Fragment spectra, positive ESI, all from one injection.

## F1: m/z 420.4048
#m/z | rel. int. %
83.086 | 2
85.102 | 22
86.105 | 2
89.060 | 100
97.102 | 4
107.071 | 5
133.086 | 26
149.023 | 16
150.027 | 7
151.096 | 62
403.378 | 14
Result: Likely formula C24H50O4 ([M+NH4]+, ion C24H54NO4+). Elutes at 8.5 min.
Structure candidates for C24H50O4 [M+NH4]+, most likely first: 2-[2-(2-octadecoxyethoxy)ethoxy]ethanol, CCCCCCCCCCCCCCCCCCOCCOCCOCCO 0.46; CC(C)CCCCCCCCCCCCCCCOCCOCCOCCO (in silico) 0.06; not listed 0.48
Assigned peaks: m/z 85.102 C6H13+; m/z 107.071 C4H11O3+; m/z 151.096 C6H15O4+; m/z 403.378 C24H51O4+ loss of NH3

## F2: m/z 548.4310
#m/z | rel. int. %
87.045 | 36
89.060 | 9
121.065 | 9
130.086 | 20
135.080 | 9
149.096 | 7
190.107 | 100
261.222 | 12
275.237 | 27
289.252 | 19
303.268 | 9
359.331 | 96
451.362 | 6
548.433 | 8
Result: The ion is best explained as C33H58NO5+. Elutes at 8.8 min.
Assigned peaks: m/z 87.045 C4H7O2+; m/z 121.065 C8H9O+; m/z 135.080 C9H11O+; m/z 149.096 C10H13O+; m/z 190.107 C8H16NO4+; m/z 261.222 C18H29O+; m/z 275.237 C19H31O+; m/z 289.252 C20H33O+; m/z 303.268 C21H35O+; m/z 359.331 C25H43O+; m/z 548.433 C33H58NO5+ precursor

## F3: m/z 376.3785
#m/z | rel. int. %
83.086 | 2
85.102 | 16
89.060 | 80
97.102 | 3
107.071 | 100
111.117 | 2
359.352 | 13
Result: Likely formula C22H46O3 ([M+NH4]+, ion C22H50NO3+). Elutes at 8.5 min.
Structure candidates for C22H46O3 [M+NH4]+, most likely first: 2-(2-octadecoxyethoxy)ethanol, CCCCCCCCCCCCCCCCCCOCCOCCO 0.42; 2-[2-(16-methylheptadecoxy)ethoxy]ethanol, CC(C)CCCCCCCCCCCCCCCOCCOCCO 0.16; not listed 0.42
Assigned peaks: m/z 85.102 C6H13+; m/z 107.071 C4H11O3+; m/z 359.352 C22H47O3+ loss of NH3

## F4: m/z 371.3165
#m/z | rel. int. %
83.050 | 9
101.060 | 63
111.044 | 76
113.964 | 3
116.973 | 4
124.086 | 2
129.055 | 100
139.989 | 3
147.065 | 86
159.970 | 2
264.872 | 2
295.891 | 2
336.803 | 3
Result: Likely formula C22H42O4 ([M+H]+, ion C22H43O4+). Elutes at 9.1 min.
Structure candidates for C22H42O4 [M+H]+, most likely first: Di(2-ethylhexyl) adipate, CCCCC(CC)COC(=O)CCCCC(=O)OCC(CC)CCCC 0.30; bis(2,2,4-trimethylpentyl) hexanedioate, CC(C)CC(C)(C)COC(=O)CCCCC(=O)OCC(C)(C)CC(C)C 0.05; Dioctyl adipate, CCCCCCCCOC(=O)CCCCC(=O)OCCCCCCCC 0.04; not listed 0.61
Assigned peaks: m/z 83.050 C5H7O+; m/z 101.060 C5H9O2+; m/z 111.044 C6H7O2+; m/z 129.055 C6H9O3+; m/z 147.065 C6H11O4+

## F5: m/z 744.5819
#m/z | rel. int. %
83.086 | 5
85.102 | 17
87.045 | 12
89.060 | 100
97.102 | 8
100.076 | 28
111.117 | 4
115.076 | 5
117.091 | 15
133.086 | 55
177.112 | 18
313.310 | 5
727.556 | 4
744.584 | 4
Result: Ion formula C38H82NO12+; adduct and structure open. Elutes at 7.7 min.
Assigned peaks: m/z 83.086 C6H11+; m/z 85.102 C6H13+; m/z 87.045 C4H7O2+; m/z 89.060 C4H9O2+; m/z 97.102 C7H13+; m/z 115.076 C6H11O2+; m/z 117.091 C6H13O2+; m/z 133.086 C6H13O3+; m/z 177.112 C8H17O4+; m/z 313.310 C20H41O2+; m/z 727.556 C38H79O12+ loss of NH3; m/z 744.584 C38H82NO12+ precursor

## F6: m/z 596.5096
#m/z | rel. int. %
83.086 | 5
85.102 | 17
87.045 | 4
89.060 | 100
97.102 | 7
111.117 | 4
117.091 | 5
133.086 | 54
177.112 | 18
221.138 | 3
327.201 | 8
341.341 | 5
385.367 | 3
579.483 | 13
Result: Likely formula C32H66O8 ([M+NH4]+, ion C32H70NO8+). Elutes at 8.4 min.
Structure candidates for C32H66O8 [M+NH4]+, most likely first: CCCCCCCCCCCCCCCCCCOCCOCCOCCOCCOCCOCCOCCO 0.51; not listed 0.49
Assigned peaks: m/z 83.086 C6H11+; m/z 85.102 C6H13+; m/z 97.102 C7H13+; m/z 111.117 C8H15+; m/z 117.091 C6H13O2+; m/z 327.201 C14H31O8+; m/z 579.483 C32H67O8+ loss of NH3

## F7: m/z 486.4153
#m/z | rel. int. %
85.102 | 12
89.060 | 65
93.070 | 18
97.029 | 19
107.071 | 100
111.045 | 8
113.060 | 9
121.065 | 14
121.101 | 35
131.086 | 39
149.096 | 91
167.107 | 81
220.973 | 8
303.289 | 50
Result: Ion formula C28H56NO5+; adduct and structure open. Elutes at 8.7 min.
Assigned peaks: m/z 85.102 C6H13+; m/z 93.070 C7H9+; m/z 97.029 C5H5O2+; m/z 107.071 C4H11O3+; m/z 111.045 C6H7O2+; m/z 113.060 C6H9O2+; m/z 121.065 C8H9O+; m/z 121.101 C9H13+; m/z 131.086 C10H11+; m/z 149.096 C10H13O+; m/z 167.107 C10H15O2+; m/z 303.289 C18H39O3+

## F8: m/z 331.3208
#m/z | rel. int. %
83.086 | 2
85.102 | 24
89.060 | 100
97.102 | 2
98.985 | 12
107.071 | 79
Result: Ion formula C20H43O3+; adduct and structure open. Elutes at 7.8 min.
Assigned peaks: m/z 85.102 C6H13+; m/z 107.071 C4H11O3+

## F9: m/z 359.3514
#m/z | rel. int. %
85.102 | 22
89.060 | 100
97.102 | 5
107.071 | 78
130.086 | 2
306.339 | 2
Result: Likely formula C22H46O3 ([M+H]+, ion C22H47O3+). Elutes at 8.6 min.
Structure candidates for C22H46O3 [M+H]+, most likely first: 2-(2-octadecoxyethoxy)ethanol, CCCCCCCCCCCCCCCCCCOCCOCCO 0.42; 2-[2-(16-methylheptadecoxy)ethoxy]ethanol, CC(C)CCCCCCCCCCCCCCCOCCOCCO 0.06; not listed 0.52
Assigned peaks: m/z 85.102 C6H13+; m/z 97.102 C7H13+; m/z 107.071 C4H11O3+

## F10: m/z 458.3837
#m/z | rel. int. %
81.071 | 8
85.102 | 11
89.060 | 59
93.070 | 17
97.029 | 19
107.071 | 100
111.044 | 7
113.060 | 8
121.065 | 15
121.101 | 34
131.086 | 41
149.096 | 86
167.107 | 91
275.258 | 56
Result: Ion formula C26H52NO5+; adduct and structure open. Elutes at 7.9 min.
Assigned peaks: m/z 81.071 C6H9+; m/z 85.102 C6H13+; m/z 93.070 C7H9+; m/z 97.029 C5H5O2+; m/z 107.071 C4H11O3+; m/z 111.044 C6H7O2+; m/z 113.060 C6H9O2+; m/z 121.065 C8H9O+; m/z 121.101 C9H13+; m/z 131.086 C10H11+; m/z 149.096 C10H13O+; m/z 167.107 C10H15O2+; m/z 275.258 C16H35O3+

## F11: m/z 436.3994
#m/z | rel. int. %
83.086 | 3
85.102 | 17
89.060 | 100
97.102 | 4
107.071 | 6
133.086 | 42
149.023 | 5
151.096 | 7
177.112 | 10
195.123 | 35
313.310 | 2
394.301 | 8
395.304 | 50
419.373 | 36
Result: Likely formula C24H50O5 ([M+NH4]+, ion C24H54NO5+). Class: Organooxygen compounds. Elutes at 7.8 min.
Structure candidates for C24H50O5 [M+NH4]+, most likely first: 2-[2-[2-(2-hexadecoxyethoxy)ethoxy]ethoxy]ethanol, CCCCCCCCCCCCCCCCOCCOCCOCCOCCO 0.48; not listed 0.52
Assigned peaks: m/z 85.102 C6H13+; m/z 97.102 C7H13+; m/z 107.071 C4H11O3+; m/z 151.096 C6H15O4+; m/z 195.123 C8H19O5+; m/z 419.373 C24H51O5+ loss of NH3

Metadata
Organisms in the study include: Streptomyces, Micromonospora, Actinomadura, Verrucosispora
Instrument: Q Exactive
Sample metadata: extract: ethyl acetate; method: Q Exactive, C18, positive mode; medium: medium A1; strain: PTE-002; material: bacterial culture crude extract; time: 7 days
Study: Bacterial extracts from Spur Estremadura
